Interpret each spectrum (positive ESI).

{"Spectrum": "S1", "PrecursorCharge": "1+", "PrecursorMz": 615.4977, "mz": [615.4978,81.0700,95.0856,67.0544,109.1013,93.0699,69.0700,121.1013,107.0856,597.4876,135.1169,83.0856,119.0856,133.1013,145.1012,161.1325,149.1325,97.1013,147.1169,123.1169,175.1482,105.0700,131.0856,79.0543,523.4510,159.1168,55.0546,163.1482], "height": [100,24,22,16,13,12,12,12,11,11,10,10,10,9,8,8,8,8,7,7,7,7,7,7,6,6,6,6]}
Ion formula C39H67O5+; adduct and structure open. RT = 9.8 min.
Assigned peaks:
615.4978 = precursor
597.4876 = C39H65O4+ (loss of H2O)
523.4510 = C36H59O2+ (loss of C3H8O3)
175.1482 = C13H19+
163.1482 = C12H19+
161.1325 = C12H17+
159.1168 = C12H15+
149.1325 = C11H17+
147.1169 = C11H15+
145.1012 = C11H13+
135.1169 = C10H15+
133.1013 = C10H13+
131.0856 = C10H11+
123.1169 = C9H15+
119.0856 = C9H11+
109.1013 = C8H13+
107.0856 = C8H11+
105.0700 = C8H9+
97.1013 = C7H13+
95.0856 = C7H11+
93.0699 = C7H9+
83.0856 = C6H11+
81.0700 = C6H9+
79.0543 = C6H7+
69.0700 = C5H9+
67.0544 = C5H7+
55.0546 = C4H7+

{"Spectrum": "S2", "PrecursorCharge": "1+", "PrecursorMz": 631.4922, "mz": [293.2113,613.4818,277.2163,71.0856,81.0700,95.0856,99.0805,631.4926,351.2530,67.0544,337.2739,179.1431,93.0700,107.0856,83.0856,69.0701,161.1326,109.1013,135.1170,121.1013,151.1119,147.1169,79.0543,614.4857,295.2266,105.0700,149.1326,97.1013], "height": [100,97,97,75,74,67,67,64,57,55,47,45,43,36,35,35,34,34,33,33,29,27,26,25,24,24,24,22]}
Ion formula C39H67O6+; adduct and structure open. RT = 9.9 min.
Assigned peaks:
631.4926 = precursor
613.4818 = C39H65O5+ (loss of H2O)
351.2530 = C21H35O4+
337.2739 = C21H37O3+
295.2266 = C18H31O3+
293.2113 = C18H29O3+
277.2163 = C18H29O2+
179.1431 = C12H19O+
161.1326 = C12H17+
151.1119 = C10H15O+
149.1326 = C11H17+
147.1169 = C11H15+
135.1170 = C10H15+
109.1013 = C8H13+
107.0856 = C8H11+
105.0700 = C8H9+
99.0805 = C6H11O+
97.1013 = C7H13+
95.0856 = C7H11+
93.0700 = C7H9+
83.0856 = C6H11+
81.0700 = C6H9+
79.0543 = C6H7+
71.0856 = C5H11+
69.0701 = C5H9+
67.0544 = C5H7+

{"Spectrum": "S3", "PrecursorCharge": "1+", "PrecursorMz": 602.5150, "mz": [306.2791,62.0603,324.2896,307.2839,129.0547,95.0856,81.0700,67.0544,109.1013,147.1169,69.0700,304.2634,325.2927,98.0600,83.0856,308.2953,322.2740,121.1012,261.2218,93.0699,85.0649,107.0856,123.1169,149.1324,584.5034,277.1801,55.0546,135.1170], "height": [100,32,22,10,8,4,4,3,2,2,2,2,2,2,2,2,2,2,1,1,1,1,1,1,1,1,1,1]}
Best ion formula, uncertain: C38H68NO4+. RT = 9.6 min.
Assigned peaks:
324.2896 = C20H38NO2+
306.2791 = C20H36NO+
129.0547 = C6H9O3+
95.0856 = C7H11+
81.0700 = C6H9+
62.0603 = C2H8NO+

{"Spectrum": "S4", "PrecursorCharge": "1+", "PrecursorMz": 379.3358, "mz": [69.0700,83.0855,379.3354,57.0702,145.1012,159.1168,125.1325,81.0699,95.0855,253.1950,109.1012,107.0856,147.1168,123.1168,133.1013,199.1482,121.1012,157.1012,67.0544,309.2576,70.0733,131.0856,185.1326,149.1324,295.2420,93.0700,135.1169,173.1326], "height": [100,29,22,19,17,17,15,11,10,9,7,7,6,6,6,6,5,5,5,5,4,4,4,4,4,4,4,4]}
Ion formula C28H43+; adduct and structure open. RT = 10.0 min.
Assigned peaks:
379.3354 = precursor
309.2576 = C23H33+ (loss of C5H10)
295.2420 = C22H31+ (loss of C6H12)
253.1950 = C19H25+ (loss of C9H18)
199.1482 = C15H19+ (loss of C13H24)
185.1326 = C14H17+ (loss of C14H26)
159.1168 = C12H15+
157.1012 = C12H13+
149.1324 = C11H17+
147.1168 = C11H15+
145.1012 = C11H13+
133.1013 = C10H13+
131.0856 = C10H11+
125.1325 = C9H17+
123.1168 = C9H15+
109.1012 = C8H13+
107.0856 = C8H11+
95.0855 = C7H11+
83.0855 = C6H11+
81.0699 = C6H9+
69.0700 = C5H9+
67.0544 = C5H7+
57.0702 = C4H9+
Candidates, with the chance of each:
0.26 Ergosterol, CC(C)C(C)C=CC(C)C1CCC2C3=CC=C4CC(O)CCC4(C)C3CCC21C as [M+H-H2O]+
0.08 CC(C)C(C)C=CC(C)C1CCC2C3C(O)C=C4CC(O)CCC4(C)C3CCC12C as [M+H-2H2O]+
0.04 CC1=C(C=CC2=CCCC3(C)C2CCC3C(C)C=CC(C)C(C)C)CC(O)CC1 as [M+H-H2O]+
0.03 ergosta-7,22-diene-3beta,6beta-diol, CC(C)C(C)C=CC(C)C1CCC2C3=CC(O)C4CC(O)CCC4(C)C3CCC21C as [M+H-2H2O]+
0.59 something else

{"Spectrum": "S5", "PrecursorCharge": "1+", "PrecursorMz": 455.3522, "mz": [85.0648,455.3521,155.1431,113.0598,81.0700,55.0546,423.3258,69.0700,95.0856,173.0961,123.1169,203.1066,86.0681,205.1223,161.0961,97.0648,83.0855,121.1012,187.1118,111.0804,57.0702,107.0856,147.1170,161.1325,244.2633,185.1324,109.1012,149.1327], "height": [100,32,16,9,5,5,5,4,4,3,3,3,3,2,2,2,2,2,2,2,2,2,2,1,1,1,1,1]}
Ion formula C30H47O3+; adduct and structure open. RT = 9.5 min.
Assigned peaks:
455.3521 = precursor
423.3258 = C29H43O2+ (loss of CH4O)
155.1431 = C10H19O+
113.0598 = C6H9O2+
85.0648 = C5H9O+
81.0700 = C6H9+
69.0700 = C5H9+
55.0546 = C4H7+

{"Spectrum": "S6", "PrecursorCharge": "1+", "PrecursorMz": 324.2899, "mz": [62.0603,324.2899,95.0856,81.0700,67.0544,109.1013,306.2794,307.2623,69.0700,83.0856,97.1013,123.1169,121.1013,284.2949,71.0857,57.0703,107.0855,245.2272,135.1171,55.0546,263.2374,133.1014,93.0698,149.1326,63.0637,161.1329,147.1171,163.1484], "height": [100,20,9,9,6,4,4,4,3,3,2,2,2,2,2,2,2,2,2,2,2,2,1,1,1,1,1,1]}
Ion formula C20H38NO2+; adduct and structure open. RT = 9.6 min.
Assigned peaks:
324.2899 = precursor
109.1013 = C8H13+
95.0856 = C7H11+
81.0700 = C6H9+
67.0544 = C5H7+
62.0603 = C2H8NO+

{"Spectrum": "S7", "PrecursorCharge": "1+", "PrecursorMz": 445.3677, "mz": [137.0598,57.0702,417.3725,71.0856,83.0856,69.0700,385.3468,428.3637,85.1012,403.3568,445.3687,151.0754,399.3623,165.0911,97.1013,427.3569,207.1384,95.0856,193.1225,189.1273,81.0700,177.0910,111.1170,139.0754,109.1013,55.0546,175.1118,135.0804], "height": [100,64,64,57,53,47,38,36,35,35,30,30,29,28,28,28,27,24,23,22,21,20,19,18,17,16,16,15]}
Ion formula C29H49O3+; adduct and structure open. RT = 9.6 min.
Assigned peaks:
445.3687 = precursor
428.3637 = C29H48O2+•
427.3569 = C29H47O2+ (loss of H2O)
417.3725 = C28H49O2+ (loss of CO)
403.3568 = C27H47O2+ (loss of C2H2O)
399.3623 = C28H47O+ (loss of CH2O2)
385.3468 = C27H45O+ (loss of C2H4O2)
207.1384 = C13H19O2+
193.1225 = C12H17O2+
189.1273 = C13H17O+
177.0910 = C11H13O2+
175.1118 = C12H15O+
165.0911 = C10H13O2+
151.0754 = C9H11O2+
139.0754 = C8H11O2+
137.0598 = C8H9O2+
135.0804 = C9H11O+
111.1170 = C8H15+
109.1013 = C8H13+
97.1013 = C7H13+
95.0856 = C7H11+
85.1012 = C6H13+
83.0856 = C6H11+
81.0700 = C6H9+
71.0856 = C5H11+
69.0700 = C5H9+
57.0702 = C4H9+
55.0546 = C4H7+

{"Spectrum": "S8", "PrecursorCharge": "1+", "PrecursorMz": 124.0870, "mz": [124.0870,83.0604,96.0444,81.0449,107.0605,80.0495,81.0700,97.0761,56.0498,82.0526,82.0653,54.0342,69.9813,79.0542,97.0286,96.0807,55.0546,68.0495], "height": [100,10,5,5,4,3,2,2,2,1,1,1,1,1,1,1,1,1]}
Ion formula C6H10N3+; adduct and structure open. RT = 9.5 min.
Assigned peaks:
124.0870 = precursor
107.0605 = C6H7N2+ (loss of NH3)
97.0761 = C5H9N2+ (loss of HCN)
83.0604 = C4H7N2+ (loss of C2H3N)
82.0653 = C5H8N+ (loss of CH2N2)
81.0449 = C4H5N2+ (loss of C2H5N)
80.0495 = C5H6N+ (loss of CH4N2)
68.0495 = C4H6N+ (loss of C2H4N2)
56.0498 = C3H6N+ (loss of C3H4N2)
55.0546 = C4H7+ (loss of C2H3N3)
54.0342 = C3H4N+ (loss of C3H6N2)

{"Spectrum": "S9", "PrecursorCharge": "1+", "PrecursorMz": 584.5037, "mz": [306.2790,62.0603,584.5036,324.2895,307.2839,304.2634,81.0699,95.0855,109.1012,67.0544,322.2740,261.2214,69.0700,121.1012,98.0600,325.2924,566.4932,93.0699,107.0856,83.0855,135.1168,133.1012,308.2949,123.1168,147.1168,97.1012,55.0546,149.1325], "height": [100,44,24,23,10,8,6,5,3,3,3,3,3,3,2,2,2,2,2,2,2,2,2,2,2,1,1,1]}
Ion C38H66NO3+, likely [M+H]+ of C38H65NO3; structure open. RT = 9.6 min.
Assigned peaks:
584.5036 = precursor
324.2895 = C20H38NO2+
306.2790 = C20H36NO+
304.2634 = C20H34NO+
95.0855 = C7H11+
81.0699 = C6H9+
62.0603 = C2H8NO+
Candidates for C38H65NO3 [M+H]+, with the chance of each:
0.10 CCC=CCC=CCC=CCCCCCCCC(=O)OCCNC(=O)CCCCCCCC=CCC=CCCCCC (in silico)
0.05 CCC=CCC=CCC=CCCCCCCCC(=O)N(CCO)C(=O)CCCCCCCC=CCC=CCCCCC (in silico)
0.85 something else

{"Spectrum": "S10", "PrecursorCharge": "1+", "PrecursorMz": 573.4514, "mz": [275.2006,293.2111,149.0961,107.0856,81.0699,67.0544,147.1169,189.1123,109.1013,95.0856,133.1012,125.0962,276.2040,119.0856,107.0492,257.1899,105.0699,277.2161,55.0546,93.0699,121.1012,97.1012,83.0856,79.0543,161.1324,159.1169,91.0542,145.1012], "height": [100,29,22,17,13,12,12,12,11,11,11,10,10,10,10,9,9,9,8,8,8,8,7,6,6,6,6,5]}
Best ion formula, uncertain: C36H61O5+. This ion alone may not settle the call. RT = 9.6 min.
Assigned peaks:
293.2111 = C18H29O3+
277.2161 = C18H29O2+
275.2006 = C18H27O2+
257.1899 = C18H25O+
189.1123 = C9H17O4+
161.1324 = C12H17+
159.1169 = C12H15+
149.0961 = C10H13O+
147.1169 = C11H15+
145.1012 = C11H13+
133.1012 = C10H13+
125.0962 = C8H13O+
119.0856 = C9H11+
109.1013 = C8H13+
107.0856 = C8H11+
107.0492 = C7H7O+
105.0699 = C8H9+
97.1012 = C7H13+
95.0856 = C7H11+
93.0699 = C7H9+
91.0542 = C7H7+
83.0856 = C6H11+
81.0699 = C6H9+
79.0543 = C6H7+
67.0544 = C5H7+
55.0546 = C4H7+

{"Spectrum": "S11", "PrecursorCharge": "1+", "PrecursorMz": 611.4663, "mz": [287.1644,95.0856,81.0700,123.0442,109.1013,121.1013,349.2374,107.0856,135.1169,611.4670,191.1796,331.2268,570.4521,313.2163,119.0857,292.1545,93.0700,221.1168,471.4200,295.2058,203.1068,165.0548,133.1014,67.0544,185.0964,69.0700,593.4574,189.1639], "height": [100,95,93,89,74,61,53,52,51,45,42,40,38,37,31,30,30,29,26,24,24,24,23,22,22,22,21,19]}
Best ion formula, uncertain: C39H63O5+. This ion alone may not settle the call. RT = 9.8 min.
Assigned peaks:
611.4670 = precursor
593.4574 = C39H61O4+ (loss of H2O)
471.4200 = C32H55O2+ (loss of C7H8O3)
349.2374 = C21H33O4+
331.2268 = C21H31O3+
313.2163 = C21H29O2+
295.2058 = C21H27O+
287.1644 = C18H23O3+
221.1168 = C13H17O3+
203.1068 = C13H15O2+
191.1796 = C14H23+
189.1639 = C14H21+
185.0964 = C13H13O+
165.0548 = C9H9O3+
135.1169 = C10H15+
133.1014 = C10H13+
123.0442 = C7H7O2+
119.0857 = C9H11+
109.1013 = C8H13+
107.0856 = C8H11+
95.0856 = C7H11+
93.0700 = C7H9+
81.0700 = C6H9+
69.0700 = C5H9+
67.0544 = C5H7+

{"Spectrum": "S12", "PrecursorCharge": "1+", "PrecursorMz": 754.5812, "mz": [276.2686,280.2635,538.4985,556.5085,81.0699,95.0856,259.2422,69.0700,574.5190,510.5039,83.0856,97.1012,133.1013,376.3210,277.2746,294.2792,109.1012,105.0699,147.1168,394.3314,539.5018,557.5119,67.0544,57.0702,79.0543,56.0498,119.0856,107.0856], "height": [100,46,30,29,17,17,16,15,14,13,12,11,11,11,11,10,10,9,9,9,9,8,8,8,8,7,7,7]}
Ion C43H80NO9+, likely [M+H]+ of C43H79NO9; structure open. RT = 10.0 min.
Assigned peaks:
574.5190 = C37H68NO3+ (loss of C6H12O6)
556.5085 = C37H66NO2+ (loss of C6H14O7)
510.5039 = C36H64N+
394.3314 = C24H44NO3+
376.3210 = C24H42NO2+
294.2792 = C19H36NO+
280.2635 = C18H34NO+
276.2686 = C19H34N+
259.2422 = C19H31+
147.1168 = C11H15+
133.1013 = C10H13+
119.0856 = C9H11+
109.1012 = C8H13+
107.0856 = C8H11+
105.0699 = C8H9+
97.1012 = C7H13+
95.0856 = C7H11+
83.0856 = C6H11+
81.0699 = C6H9+
79.0543 = C6H7+
69.0700 = C5H9+
67.0544 = C5H7+
57.0702 = C4H9+
56.0498 = C3H6N+

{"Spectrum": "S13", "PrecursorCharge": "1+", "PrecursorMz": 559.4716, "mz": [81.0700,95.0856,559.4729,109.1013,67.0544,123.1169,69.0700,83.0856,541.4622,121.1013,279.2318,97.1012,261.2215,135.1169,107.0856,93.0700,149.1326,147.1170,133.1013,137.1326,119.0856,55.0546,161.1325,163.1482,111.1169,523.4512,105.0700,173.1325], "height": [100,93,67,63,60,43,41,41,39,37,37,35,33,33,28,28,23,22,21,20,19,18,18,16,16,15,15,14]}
Best ion formula, uncertain: C36H63O4+. RT = 9.5 min.
Assigned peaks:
559.4729 = precursor
541.4622 = C36H61O3+ (loss of H2O)
523.4512 = C36H59O2+ (loss of 2 H2O)
279.2318 = C18H31O2+
261.2215 = C18H29O+
173.1325 = C13H17+
163.1482 = C12H19+
161.1325 = C12H17+
149.1326 = C11H17+
147.1170 = C11H15+
137.1326 = C10H17+
135.1169 = C10H15+
133.1013 = C10H13+
123.1169 = C9H15+
119.0856 = C9H11+
111.1169 = C8H15+
109.1013 = C8H13+
107.0856 = C8H11+
105.0700 = C8H9+
97.1012 = C7H13+
95.0856 = C7H11+
93.0700 = C7H9+
83.0856 = C6H11+
81.0700 = C6H9+
69.0700 = C5H9+
67.0544 = C5H7+
55.0546 = C4H7+

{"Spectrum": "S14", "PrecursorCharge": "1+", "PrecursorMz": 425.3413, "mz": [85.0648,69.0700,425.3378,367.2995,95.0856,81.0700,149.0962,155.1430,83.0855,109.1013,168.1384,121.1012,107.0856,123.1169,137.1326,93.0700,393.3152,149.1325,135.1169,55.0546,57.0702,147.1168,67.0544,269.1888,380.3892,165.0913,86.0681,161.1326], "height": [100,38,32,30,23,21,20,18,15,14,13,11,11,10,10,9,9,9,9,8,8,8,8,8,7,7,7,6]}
Best ion formula, uncertain: C29H45O2+. RT = 9.7 min.
Assigned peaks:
425.3378 = precursor
393.3152 = C28H41O+ (loss of CH4O)
367.2995 = C26H39O+ (loss of C3H6O)
165.0913 = C10H13O2+
161.1326 = C12H17+
155.1430 = C10H19O+
149.1325 = C11H17+
149.0962 = C10H13O+
147.1168 = C11H15+
137.1326 = C10H17+
135.1169 = C10H15+
123.1169 = C9H15+
109.1013 = C8H13+
107.0856 = C8H11+
95.0856 = C7H11+
93.0700 = C7H9+
85.0648 = C5H9O+
83.0855 = C6H11+
81.0700 = C6H9+
69.0700 = C5H9+
67.0544 = C5H7+
57.0702 = C4H9+
55.0546 = C4H7+

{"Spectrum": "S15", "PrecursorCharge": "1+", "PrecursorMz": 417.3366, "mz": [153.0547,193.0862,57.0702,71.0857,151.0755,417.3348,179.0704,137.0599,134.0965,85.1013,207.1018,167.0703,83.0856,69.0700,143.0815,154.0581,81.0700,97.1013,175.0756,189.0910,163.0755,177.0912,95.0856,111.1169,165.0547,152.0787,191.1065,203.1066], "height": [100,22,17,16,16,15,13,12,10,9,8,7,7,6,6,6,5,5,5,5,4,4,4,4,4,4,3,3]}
Ion formula C27H45O3+; adduct and structure open. RT = 9.9 min.
Assigned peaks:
417.3348 = precursor
207.1018 = C12H15O3+
193.0862 = C11H13O3+
189.0910 = C12H13O2+
179.0704 = C10H11O3+
177.0912 = C11H13O2+
175.0756 = C11H11O2+
167.0703 = C9H11O3+
163.0755 = C10H11O2+
153.0547 = C8H9O3+
151.0755 = C9H11O2+
137.0599 = C8H9O2+
97.1013 = C7H13+
95.0856 = C7H11+
85.1013 = C6H13+
83.0856 = C6H11+
81.0700 = C6H9+
71.0857 = C5H11+
69.0700 = C5H9+
57.0702 = C4H9+

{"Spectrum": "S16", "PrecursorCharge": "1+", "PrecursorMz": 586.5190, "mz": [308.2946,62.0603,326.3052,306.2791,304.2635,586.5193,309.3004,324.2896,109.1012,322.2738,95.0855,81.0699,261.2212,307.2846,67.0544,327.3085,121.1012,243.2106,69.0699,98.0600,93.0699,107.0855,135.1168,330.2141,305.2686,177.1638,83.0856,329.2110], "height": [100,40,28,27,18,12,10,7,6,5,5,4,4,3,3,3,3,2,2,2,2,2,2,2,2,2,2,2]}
Best ion formula, uncertain: C38H68NO3+. RT = 10.0 min.
Assigned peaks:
586.5193 = precursor
326.3052 = C20H40NO2+
324.2896 = C20H38NO2+
322.2738 = C20H36NO2+
308.2946 = C20H38NO+
306.2791 = C20H36NO+
304.2635 = C20H34NO+
109.1012 = C8H13+
95.0855 = C7H11+
81.0699 = C6H9+
62.0603 = C2H8NO+

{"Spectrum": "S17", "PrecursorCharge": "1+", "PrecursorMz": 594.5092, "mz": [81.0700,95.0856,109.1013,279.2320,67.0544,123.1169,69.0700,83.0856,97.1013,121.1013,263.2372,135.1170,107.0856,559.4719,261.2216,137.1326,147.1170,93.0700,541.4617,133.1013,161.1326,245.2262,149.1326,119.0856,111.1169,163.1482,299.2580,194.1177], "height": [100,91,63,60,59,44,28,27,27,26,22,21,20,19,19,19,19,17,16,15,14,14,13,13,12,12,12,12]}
Ion C36H68NO5+, likely [M+NH4]+ of C36H64O5; structure open. RT = 9.9 min.
Assigned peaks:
559.4719 = C36H63O4+ (loss of H2O + NH3)
541.4617 = C36H61O3+ (loss of 2 H2O + NH3)
299.2580 = C18H35O3+
279.2320 = C18H31O2+
263.2372 = C18H31O+
261.2216 = C18H29O+
245.2262 = C18H29+
194.1177 = C11H16NO2+
163.1482 = C12H19+
161.1326 = C12H17+
149.1326 = C11H17+
147.1170 = C11H15+
137.1326 = C10H17+
135.1170 = C10H15+
133.1013 = C10H13+
123.1169 = C9H15+
119.0856 = C9H11+
111.1169 = C8H15+
109.1013 = C8H13+
107.0856 = C8H11+
97.1013 = C7H13+
95.0856 = C7H11+
93.0700 = C7H9+
83.0856 = C6H11+
81.0700 = C6H9+
69.0700 = C5H9+
67.0544 = C5H7+

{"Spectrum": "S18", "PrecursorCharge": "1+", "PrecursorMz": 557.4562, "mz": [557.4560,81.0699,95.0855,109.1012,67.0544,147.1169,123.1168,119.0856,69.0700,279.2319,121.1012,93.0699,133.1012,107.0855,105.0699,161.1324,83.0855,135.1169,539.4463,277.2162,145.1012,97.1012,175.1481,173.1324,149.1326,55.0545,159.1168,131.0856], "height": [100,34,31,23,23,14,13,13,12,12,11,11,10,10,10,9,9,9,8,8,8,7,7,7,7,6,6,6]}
Ion formula C36H61O4+; adduct and structure open. RT = 9.5 min.
Assigned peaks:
557.4560 = precursor
539.4463 = C36H59O3+ (loss of H2O)
279.2319 = C18H31O2+
277.2162 = C18H29O2+
175.1481 = C13H19+
173.1324 = C13H17+
161.1324 = C12H17+
159.1168 = C12H15+
149.1326 = C11H17+
147.1169 = C11H15+
145.1012 = C11H13+
135.1169 = C10H15+
133.1012 = C10H13+
131.0856 = C10H11+
123.1168 = C9H15+
119.0856 = C9H11+
109.1012 = C8H13+
107.0855 = C8H11+
105.0699 = C8H9+
97.1012 = C7H13+
95.0855 = C7H11+
93.0699 = C7H9+
83.0855 = C6H11+
81.0699 = C6H9+
69.0700 = C5H9+
67.0544 = C5H7+
55.0545 = C4H7+

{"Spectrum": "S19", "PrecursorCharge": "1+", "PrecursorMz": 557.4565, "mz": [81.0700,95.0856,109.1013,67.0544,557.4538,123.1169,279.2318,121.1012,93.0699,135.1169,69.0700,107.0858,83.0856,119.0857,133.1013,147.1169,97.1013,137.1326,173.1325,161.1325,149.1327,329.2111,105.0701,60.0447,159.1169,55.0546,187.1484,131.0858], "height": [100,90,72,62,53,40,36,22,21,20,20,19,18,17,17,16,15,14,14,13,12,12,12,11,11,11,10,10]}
Ion formula C36H61O4+; adduct and structure open. Likely class: Fatty Acyls. RT = 10.1 min.
Assigned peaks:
557.4538 = precursor
329.2111 = C21H29O3+
279.2318 = C18H31O2+
187.1484 = C14H19+
173.1325 = C13H17+
161.1325 = C12H17+
159.1169 = C12H15+
149.1327 = C11H17+
147.1169 = C11H15+
137.1326 = C10H17+
135.1169 = C10H15+
133.1013 = C10H13+
131.0858 = C10H11+
123.1169 = C9H15+
119.0857 = C9H11+
109.1013 = C8H13+
107.0858 = C8H11+
105.0701 = C8H9+
97.1013 = C7H13+
95.0856 = C7H11+
93.0699 = C7H9+
83.0856 = C6H11+
81.0700 = C6H9+
69.0700 = C5H9+
67.0544 = C5H7+
55.0546 = C4H7+

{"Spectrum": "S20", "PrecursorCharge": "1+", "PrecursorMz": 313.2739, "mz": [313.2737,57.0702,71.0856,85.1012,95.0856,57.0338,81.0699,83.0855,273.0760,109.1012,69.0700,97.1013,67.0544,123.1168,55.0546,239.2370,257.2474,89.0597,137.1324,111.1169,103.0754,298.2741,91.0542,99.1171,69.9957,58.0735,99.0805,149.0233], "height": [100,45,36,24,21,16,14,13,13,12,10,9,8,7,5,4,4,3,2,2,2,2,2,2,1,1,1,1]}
Ion formula C19H37O3+; adduct and structure open. RT = 10.1 min.
Assigned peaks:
313.2737 = precursor
257.2474 = C16H33O2+ (loss of C3H4O)
239.2370 = C16H31O+ (loss of C3H6O2)
137.1324 = C10H17+ (loss of C9H20O3)
123.1168 = C9H15+ (loss of C10H22O3)
111.1169 = C8H15+
109.1012 = C8H13+
103.0754 = C5H11O2+
97.1013 = C7H13+
95.0856 = C7H11+
91.0542 = C7H7+
85.1012 = C6H13+
83.0855 = C6H11+
81.0699 = C6H9+
71.0856 = C5H11+
69.0700 = C5H9+
67.0544 = C5H7+
57.0702 = C4H9+
57.0338 = C3H5O+
55.0546 = C4H7+

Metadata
Species: Alternaria
Mass spectrometer: Q Exactive
Material: fungal culture extract
Time: 3 weeks
Extract: ethyl acetate
Method: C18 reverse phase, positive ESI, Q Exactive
Data set: Chemical and Genetic Fungal Diversity
